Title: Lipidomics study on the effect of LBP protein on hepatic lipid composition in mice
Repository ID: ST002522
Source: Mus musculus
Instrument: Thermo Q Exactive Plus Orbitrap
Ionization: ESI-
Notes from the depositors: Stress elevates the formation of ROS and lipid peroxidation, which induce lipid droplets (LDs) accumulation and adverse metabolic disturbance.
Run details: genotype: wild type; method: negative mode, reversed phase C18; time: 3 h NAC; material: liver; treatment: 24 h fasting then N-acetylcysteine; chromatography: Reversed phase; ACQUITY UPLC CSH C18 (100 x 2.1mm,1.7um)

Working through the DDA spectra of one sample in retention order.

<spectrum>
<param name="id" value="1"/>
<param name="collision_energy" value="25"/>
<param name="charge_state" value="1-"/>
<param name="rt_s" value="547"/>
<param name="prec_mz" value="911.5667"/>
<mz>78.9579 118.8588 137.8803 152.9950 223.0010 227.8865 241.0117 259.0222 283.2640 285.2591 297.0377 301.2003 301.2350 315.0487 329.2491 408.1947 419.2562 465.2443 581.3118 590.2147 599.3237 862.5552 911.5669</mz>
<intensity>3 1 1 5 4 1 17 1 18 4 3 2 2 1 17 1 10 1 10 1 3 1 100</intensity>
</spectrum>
Level 3: PI 18:0_22:5 | C49H85O13P | [M-H]-. Double-bond positions are not determined.
Annotated peaks: 911.5669: C49H84O13P- (precursor) | 465.2443: C32H33O3- | 419.2562: C21H40O6P- | 329.2491: C22H33O2- | 315.0487: C9H16O10P- | 297.0377: C9H14O9P- | 285.2591: C21H33- | 283.2640: C18H35O2- | 259.0222: C6H12O9P- | 241.0117: C6H10O8P- | 223.0010: C6H8O7P- | 152.9950: C3H6O5P-

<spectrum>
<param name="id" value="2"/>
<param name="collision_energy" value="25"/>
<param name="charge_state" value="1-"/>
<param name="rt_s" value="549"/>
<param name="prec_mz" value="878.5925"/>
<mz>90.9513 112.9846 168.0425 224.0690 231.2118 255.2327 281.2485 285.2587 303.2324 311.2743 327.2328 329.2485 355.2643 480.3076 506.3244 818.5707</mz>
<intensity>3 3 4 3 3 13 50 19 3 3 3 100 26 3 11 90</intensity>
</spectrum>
Level 3: PC 18:1_22:5 | C48H84NO8P | [M+HCOO]-.
Annotated peaks: 818.5707: C47H81NO8P- | 506.3244: C25H49NO7P- | 355.2643: C24H35O2- | 329.2485: C22H33O2- | 285.2587: C21H33- | 281.2485: C18H33O2- | 255.2327: C16H31O2- | 168.0425: C4H11NO4P-

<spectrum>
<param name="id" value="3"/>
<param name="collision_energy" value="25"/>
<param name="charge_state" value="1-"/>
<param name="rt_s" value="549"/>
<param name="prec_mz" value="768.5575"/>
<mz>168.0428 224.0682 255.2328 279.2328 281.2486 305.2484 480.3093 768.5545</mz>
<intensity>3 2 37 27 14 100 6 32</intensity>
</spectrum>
Lipid PE 38:3 (C43H80NO8P, [M-H]-); chains and positions are not fixed. Estimated probability 0.97.
Annotated peaks: 768.5545: C43H79NO8P- (precursor) | 480.3093: C23H47NO7P- | 305.2484: C20H33O2- | 281.2486: C18H33O2- | 279.2328: C18H31O2- | 255.2328: C16H31O2-

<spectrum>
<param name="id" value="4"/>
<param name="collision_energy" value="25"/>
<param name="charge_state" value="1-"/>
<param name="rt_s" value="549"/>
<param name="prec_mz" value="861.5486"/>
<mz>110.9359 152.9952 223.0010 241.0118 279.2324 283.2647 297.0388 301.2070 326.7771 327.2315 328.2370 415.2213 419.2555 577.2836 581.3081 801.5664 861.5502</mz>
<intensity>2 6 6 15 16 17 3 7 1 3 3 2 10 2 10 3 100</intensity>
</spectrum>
PI 18:0_18:2, C45H83O13P, [M-H]-; phosphatidylinositol by its class-specific fragments. Chain lengths come from the fragments; sn-positions and double-bond positions are open.
Annotated peaks: 861.5502: C45H82O13P- (precursor) | 581.3081: C27H50O11P- | 419.2555: C21H40O6P- | 283.2647: C18H35O2- | 279.2324: C18H31O2- | 241.0118: C6H10O8P- | 223.0010: C6H8O7P- | 152.9952: C3H6O5P-

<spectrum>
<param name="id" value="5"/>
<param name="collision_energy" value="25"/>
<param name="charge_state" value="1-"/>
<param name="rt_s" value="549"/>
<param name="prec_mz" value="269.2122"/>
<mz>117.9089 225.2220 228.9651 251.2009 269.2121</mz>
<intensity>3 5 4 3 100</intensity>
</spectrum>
The ion is C16H29O3-. Estimated probability 0.98.
Annotated peaks: 269.2121: C16H29O3- (precursor) | 251.2009: C16H27O2- | 225.2220: C15H29O-

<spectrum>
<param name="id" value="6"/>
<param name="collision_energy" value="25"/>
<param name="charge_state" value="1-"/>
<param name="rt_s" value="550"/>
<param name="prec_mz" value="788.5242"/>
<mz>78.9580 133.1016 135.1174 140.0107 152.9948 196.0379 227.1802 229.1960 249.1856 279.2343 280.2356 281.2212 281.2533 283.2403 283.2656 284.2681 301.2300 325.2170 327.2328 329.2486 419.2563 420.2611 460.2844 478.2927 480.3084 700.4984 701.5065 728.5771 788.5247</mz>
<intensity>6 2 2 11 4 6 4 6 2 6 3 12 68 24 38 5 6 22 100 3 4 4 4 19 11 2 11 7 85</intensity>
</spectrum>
Likely formula C45H76NO8P ([M-H]-, ion C45H75NO8P-). Estimated probability 0.97.
Annotated peaks: 788.5247: C45H75NO8P- (precursor) | 480.3084: C23H47NO7P- | 478.2927: C23H45NO7P- | 327.2328: C22H31O2- | 325.2170: C22H29O2- | 229.1960: C17H25- | 227.1802: C17H23- | 196.0379: C5H11NO5P- | 140.0107: C2H7NO4P- | 78.9580: O3P-

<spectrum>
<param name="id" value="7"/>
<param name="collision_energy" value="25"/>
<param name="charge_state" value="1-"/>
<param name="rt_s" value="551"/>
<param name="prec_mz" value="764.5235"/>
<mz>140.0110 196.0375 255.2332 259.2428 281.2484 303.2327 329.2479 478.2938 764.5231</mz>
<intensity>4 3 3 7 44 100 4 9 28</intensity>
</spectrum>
[M-H]- of PE 18:1_20:4, C43H76NO8P (rule-based lipid annotation). Double-bond positions are not determined.
Annotated peaks: 764.5231: C43H75NO8P- (precursor) | 478.2938: C23H45NO7P- | 303.2327: C20H31O2- | 281.2484: C18H33O2- | 259.2428: C19H31-

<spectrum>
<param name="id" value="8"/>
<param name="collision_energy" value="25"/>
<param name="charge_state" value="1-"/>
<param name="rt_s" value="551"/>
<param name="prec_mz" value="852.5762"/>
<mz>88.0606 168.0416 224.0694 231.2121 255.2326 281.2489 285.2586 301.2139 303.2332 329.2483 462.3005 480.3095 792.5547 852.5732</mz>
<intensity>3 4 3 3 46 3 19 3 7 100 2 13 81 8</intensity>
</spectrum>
[M+HCOO]- of PC 16:0_22:5, C46H82NO8P (rule-based lipid annotation).
Annotated peaks: 852.5732: C47H83NO10P- (precursor) | 792.5547: C45H79NO8P- | 480.3095: C23H47NO7P- | 329.2483: C22H33O2- | 303.2332: C20H31O2- | 285.2586: C21H33- | 255.2326: C16H31O2-
